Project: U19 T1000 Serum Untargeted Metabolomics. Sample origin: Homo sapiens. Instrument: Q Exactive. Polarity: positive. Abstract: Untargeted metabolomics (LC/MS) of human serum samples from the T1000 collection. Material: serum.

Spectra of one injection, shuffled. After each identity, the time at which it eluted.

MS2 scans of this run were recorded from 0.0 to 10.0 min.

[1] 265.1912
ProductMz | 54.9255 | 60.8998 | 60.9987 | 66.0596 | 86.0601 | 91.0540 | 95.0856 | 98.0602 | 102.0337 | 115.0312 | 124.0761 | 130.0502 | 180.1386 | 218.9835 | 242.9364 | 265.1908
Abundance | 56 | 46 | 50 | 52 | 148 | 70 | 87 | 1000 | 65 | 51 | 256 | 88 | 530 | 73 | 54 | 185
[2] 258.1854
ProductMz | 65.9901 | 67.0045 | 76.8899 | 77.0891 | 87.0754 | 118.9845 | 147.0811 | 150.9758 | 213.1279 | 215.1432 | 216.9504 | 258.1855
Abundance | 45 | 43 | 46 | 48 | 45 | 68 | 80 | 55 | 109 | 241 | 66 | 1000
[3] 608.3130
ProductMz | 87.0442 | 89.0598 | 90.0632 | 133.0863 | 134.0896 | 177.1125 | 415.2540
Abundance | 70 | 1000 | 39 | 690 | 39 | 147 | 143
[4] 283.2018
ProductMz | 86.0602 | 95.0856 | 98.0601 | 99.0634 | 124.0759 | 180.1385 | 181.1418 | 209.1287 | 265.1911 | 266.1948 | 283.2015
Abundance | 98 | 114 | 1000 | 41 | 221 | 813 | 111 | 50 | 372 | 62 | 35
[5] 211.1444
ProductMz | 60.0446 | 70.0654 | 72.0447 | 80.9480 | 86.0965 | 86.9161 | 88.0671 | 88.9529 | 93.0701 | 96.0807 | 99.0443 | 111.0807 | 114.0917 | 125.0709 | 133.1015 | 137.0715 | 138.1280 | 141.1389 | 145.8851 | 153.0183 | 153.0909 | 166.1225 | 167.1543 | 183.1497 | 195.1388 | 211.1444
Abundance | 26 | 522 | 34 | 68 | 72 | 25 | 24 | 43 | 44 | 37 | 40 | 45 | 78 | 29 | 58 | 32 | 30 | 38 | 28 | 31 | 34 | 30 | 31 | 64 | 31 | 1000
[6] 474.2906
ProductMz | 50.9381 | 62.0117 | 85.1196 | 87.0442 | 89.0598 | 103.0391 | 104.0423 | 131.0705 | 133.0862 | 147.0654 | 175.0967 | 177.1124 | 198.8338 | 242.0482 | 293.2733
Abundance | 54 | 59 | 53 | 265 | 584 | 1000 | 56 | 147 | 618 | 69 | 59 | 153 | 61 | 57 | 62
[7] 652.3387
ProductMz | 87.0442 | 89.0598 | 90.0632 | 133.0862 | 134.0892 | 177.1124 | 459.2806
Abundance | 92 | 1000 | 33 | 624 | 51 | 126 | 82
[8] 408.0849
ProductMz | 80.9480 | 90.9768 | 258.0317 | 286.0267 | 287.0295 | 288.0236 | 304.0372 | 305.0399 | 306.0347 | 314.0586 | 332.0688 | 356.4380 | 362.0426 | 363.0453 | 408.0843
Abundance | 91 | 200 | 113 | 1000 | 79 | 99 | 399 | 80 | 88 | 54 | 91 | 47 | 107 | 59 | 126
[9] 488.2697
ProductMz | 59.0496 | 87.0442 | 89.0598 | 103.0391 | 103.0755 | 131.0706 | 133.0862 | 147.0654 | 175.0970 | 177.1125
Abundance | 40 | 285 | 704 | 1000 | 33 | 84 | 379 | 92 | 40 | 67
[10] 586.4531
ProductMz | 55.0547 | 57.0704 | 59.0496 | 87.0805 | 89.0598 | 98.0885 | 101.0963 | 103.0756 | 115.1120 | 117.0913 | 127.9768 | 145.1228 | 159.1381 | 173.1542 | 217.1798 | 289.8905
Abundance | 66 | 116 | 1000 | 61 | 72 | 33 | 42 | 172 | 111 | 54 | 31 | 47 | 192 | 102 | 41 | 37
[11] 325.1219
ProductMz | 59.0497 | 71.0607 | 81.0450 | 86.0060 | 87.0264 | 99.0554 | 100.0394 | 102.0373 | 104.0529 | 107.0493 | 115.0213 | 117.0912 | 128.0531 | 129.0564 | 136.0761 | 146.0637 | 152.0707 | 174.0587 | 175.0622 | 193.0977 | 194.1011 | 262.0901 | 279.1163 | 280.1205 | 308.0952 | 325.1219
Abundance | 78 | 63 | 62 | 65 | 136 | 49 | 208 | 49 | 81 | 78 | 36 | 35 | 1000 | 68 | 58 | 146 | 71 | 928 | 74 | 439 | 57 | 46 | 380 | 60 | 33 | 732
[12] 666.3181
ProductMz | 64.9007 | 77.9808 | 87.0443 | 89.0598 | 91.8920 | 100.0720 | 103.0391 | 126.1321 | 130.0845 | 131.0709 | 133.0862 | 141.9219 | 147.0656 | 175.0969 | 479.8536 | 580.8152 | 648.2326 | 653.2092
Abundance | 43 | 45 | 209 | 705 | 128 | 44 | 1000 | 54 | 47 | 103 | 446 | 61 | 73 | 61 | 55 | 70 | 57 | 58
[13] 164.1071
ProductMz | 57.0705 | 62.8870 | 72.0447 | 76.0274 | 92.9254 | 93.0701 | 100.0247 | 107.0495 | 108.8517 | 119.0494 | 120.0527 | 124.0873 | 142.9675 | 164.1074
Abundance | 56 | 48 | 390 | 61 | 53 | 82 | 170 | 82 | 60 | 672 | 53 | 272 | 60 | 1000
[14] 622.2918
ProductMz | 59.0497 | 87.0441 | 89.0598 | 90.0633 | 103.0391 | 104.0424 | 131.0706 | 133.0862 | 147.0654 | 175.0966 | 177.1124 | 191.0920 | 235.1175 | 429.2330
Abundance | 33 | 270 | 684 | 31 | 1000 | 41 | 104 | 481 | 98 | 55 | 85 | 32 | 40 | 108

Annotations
1 (265.1912): Ion formula C15H25N2O2+; adduct and structure open. Confidence 0.99. Eluted at 2.5 min.
Assigned peaks: 265.1908 C15H25N2O2+ precursor | 180.1386 C11H18NO+ | 124.0761 C7H10NO+ | 102.0337 C7H4N+ | 98.0602 C5H8NO+ | 95.0856 C7H11+ | 91.0540 C7H7+ | 86.0601 C4H8NO+
2 (258.1854): Ion C17H24NO+, likely [M+H]+ of C17H23NO; structure open. Confidence 0.99. Eluted at 3.3 min.
Assigned peaks: 258.1855 C17H24NO+ precursor | 215.1432 C15H19O+ | 213.1279 C15H17O+ | 147.0811 C10H11O+ | 67.0045 C3HNO+•
Chance of each structure for C17H23NO [M+H]+: 3-Methoxymorphinan, COc1ccc2c(c1)C13CCCCC1C(C2)NCC3 (0.49) | COc1cccc2c1CC1NCCC23CCCCC13 (0.07) | COc1ccc2c(c1)C13CCCCC1(CCN3)CC2 (0.06) | Cc1cc2c(cc1O)C13CCCCC1C(C2)NCC3 (0.03) | COc1ccc2c(c1)CC1NCCC23CCCCC13 (0.03) | not listed (0.32)
3 (608.3130): Ion C24H50NO16+, likely [M+NH4]+ of C24H46O16; structure open. Likely class: Organooxygen compounds. Confidence 0.96. Eluted at 2.4 min.
Assigned peaks: 415.2540 C18H39O10+ | 177.1125 C8H17O4+ | 133.0863 C6H13O3+ | 89.0598 C4H9O2+ | 87.0442 C4H7O2+
Chance of each structure for C24H46O16 [M+NH4]+: O=C(O)C1OC(OCCOCCOCCOCCOCCOCCOCCOCCOCCO)C(O)C(O)C1O (in silico) (0.12) | not listed (0.88)
4 (283.2018): Ion C15H27N2O3+, likely [M+H]+ of C15H26N2O3; structure open. Confidence 0.78. Eluted at 2.4 min.
Assigned peaks: 283.2015 C15H27N2O3+ precursor | 265.1911 C15H25N2O2+ | 209.1287 C11H17N2O2+ | 180.1385 C11H18NO+ | 124.0759 C7H10NO+ | 98.0601 C5H8NO+ | 95.0856 C7H11+ | 86.0602 C4H8NO+
5 (211.1444): [M+H]+ of C11H18N2O2. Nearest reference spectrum Cyclo(proline-leucine), C1CC2C(=O)NC(CC(C)C)C(=O)N2C1; the fit is partial, so an isomer is as likely. Eluted at 2.5 min.
Assigned peaks: 211.1444 C11H19N2O2+ precursor | 183.1497 C10H19N2O+ | 166.1225 C10H16NO+ | 138.1280 C9H16N+ | 114.0917 C6H12NO+ | 86.0965 C5H12N+ | 72.0447 C3H6NO+ | 70.0654 C4H8N+
6 (474.2906): Ion C20H44NO11+, likely [M+NH4]+ of C20H40O11; structure open. Confidence 0.96. Eluted at 2.6 min.
Assigned peaks: 177.1124 C8H17O4+ | 175.0967 C8H15O4+ | 147.0654 C6H11O4+ | 133.0862 C6H13O3+ | 131.0705 C6H11O3+ | 103.0391 C4H7O3+ | 89.0598 C4H9O2+ | 87.0442 C4H7O2+
Chance of each structure for C20H40O11 [M+NH4]+: CCOC(=O)COCCOCCOCCOCCOCCOCCOCCOCCO (in silico) (0.19) | not listed (0.81)
7 (652.3387): Ion C26H54NO17+, likely [M+NH4]+ of C26H50O17; structure open. Likely class: Organooxygen compounds. Eluted at 2.5 min.
Assigned peaks: 459.2806 C20H43O11+ | 177.1124 C8H17O4+ | 133.0862 C6H13O3+ | 89.0598 C4H9O2+ | 87.0442 C4H7O2+
Chance of each structure for C26H50O17 [M+NH4]+: O=C(O)C1OC(OCCOCCOCCOCCOCCOCCOCCOCCOCCOCCO)C(O)C(O)C1O (in silico) (0.15) | not listed (0.85)
8 (408.0849): Ion C19H19ClNO7+, likely [M+H]+ of C19H18ClNO7; structure open. Likely class: Benzene and substituted derivatives. Eluted at 3.3 min.
Assigned peaks: 408.0843 C19H19ClNO7+ precursor | 362.0426 C17H13ClNO6+ | 332.0688 C17H15ClNO4+ | 314.0586 C17H13ClNO3+ | 304.0372 C15H11ClNO4+ | 286.0267 C15H9ClNO3+ | 258.0317 C14H9ClNO2+
Chance of each structure for C19H18ClNO7 [M+H]+: CCOC(=O)c1c(COCC(=O)O)nc(C)c(C(=O)O)c1-c1ccccc1Cl (0.49) | CCOC(=O)c1c(C)nc(CO)c(C(=O)OCC(=O)O)c1-c1ccccc1Cl (in silico) (0.03) | not listed (0.48)
9 (488.2697): Ion C20H42NO12+, likely [M+NH4]+ of C20H38O12; structure open. Likely class: Carboxylic acids and derivatives. Confidence 0.96. Eluted at 2.6 min.
Assigned peaks: 177.1125 C8H17O4+ | 175.0970 C8H15O4+ | 147.0654 C6H11O4+ | 133.0862 C6H13O3+ | 131.0706 C6H11O3+ | 103.0391 C4H7O3+ | 89.0598 C4H9O2+ | 87.0442 C4H7O2+
Chance of each structure for C20H38O12 [M+NH4]+: COC(=O)CCOCCOCCOCCOCCOCCOCCOCCOCC(=O)O (0.25) | CC(=O)OCCOCCOCCOCCOCCOCCOCCOCCOCC(=O)O (0.17) | O=CCOCCOCCOCCOCCOCCOCCOCCOCCOCC(=O)O (in silico) (0.03) | not listed (0.55)
10 (586.4531): Ion C29H64NO10+, likely [M+NH4]+ of C29H60O10; structure open. Confidence 0.90. Eluted at 5.2 min.
Assigned peaks: 217.1798 C12H25O3+ | 173.1542 C10H21O2+ | 159.1381 C9H19O2+ | 145.1228 C8H17O2+ | 117.0913 C6H13O2+ | 115.1120 C7H15O+ | 103.0756 C5H11O2+ | 101.0963 C6H13O+ | 89.0598 C4H9O2+ | 87.0805 C5H11O+ | 59.0496 C3H7O+ | 57.0704 C4H9+ | 55.0547 C4H7+
11 (325.1219): Ion formula C15H21N2O4S+; adduct and structure open. Likely class: Carboxylic acids and derivatives. Eluted at 3.1 min.
Assigned peaks: 325.1219 C15H21N2O4S+ precursor | 279.1163 C14H19N2O2S+ | 262.0901 C14H16NO2S+ | 193.0977 C10H13N2O2+ | 174.0587 C7H12NO2S+ | 152.0707 C8H10NO2+ | 146.0637 C6H12NOS+ | 136.0761 C8H10NO+ | 128.0531 C6H10NS+ | 107.0493 C7H7O+ | 104.0529 C4H10NS+ | 102.0373 C4H8NS+ | 100.0394 C4H6NO2+ | 99.0554 C4H7N2O+ | 87.0264 C4H7S+ | 86.0060 C3H4NS+ | 81.0450 C4H5N2+ | 71.0607 C3H7N2+ | 59.0497 C3H7O+
12 (666.3181): Ion C26H52NO18+, likely [M+NH4]+ of C26H48O18; structure open. Eluted at 2.6 min.
Assigned peaks: 175.0969 C8H15O4+ | 147.0656 C6H11O4+ | 133.0862 C6H13O3+ | 131.0709 C6H11O3+ | 103.0391 C4H7O3+ | 89.0598 C4H9O2+ | 87.0443 C4H7O2+
Chance of each structure for C26H48O18 [M+NH4]+: O=C(COCCOCCOCCOCCOCCOCCOCCOCCOCCO)OC1OC(C(=O)O)C(O)C(O)C1O (in silico) (0.09) | O=C(O)COCCOCCOCCOCCOCCOCCOCCOCCOCCOC1OC(C(=O)O)C(O)C(O)C1O (in silico) (0.04) | not listed (0.87)
13 (164.1071): Ion C10H14NO+, likely [M+H]+ of C10H13NO; structure open. Eluted at 3.2 min.
Assigned peaks: 164.1074 C10H14NO+ precursor | 119.0494 C8H7O+ | 107.0495 C7H7O+ | 93.0701 C7H9+ | 72.0447 C3H6NO+ | 57.0705 C4H9+
Chance of each structure for C10H13NO [M+H]+: n,n,3-trimethylbenzamide, Cc1cccc(C(=O)N(C)C)c1 (0.10) | N,N-dimethylcyclohepta-1,3,6-triene-1-carboxamide, CN(C)C(=O)C1=CC=CCC=C1 (0.09) | N,N,4-trimethylbenzamide, Cc1ccc(C(=O)N(C)C)cc1 (0.06) | N,N,2-trimethylbenzamide, Cc1ccccc1C(=O)N(C)C (0.06) | not listed (0.69)
14 (622.2918): Ion C24H48NO17+, likely [M+NH4]+ of C24H44O17; structure open. Likely class: Organooxygen compounds. Eluted at 2.5 min.
Assigned peaks: 429.2330 C18H37O11+ | 235.1175 C10H19O6+ | 177.1124 C8H17O4+ | 175.0966 C8H15O4+ | 147.0654 C6H11O4+ | 133.0862 C6H13O3+ | 131.0706 C6H11O3+ | 103.0391 C4H7O3+ | 89.0598 C4H9O2+ | 87.0441 C4H7O2+
Chance of each structure for C24H44O17 [M+NH4]+: O=C(COCCOCCOCCOCCOCCOCCOCCOCCO)OC1OC(C(=O)O)C(O)C(O)C1O (in silico) (0.14) | not listed (0.86)
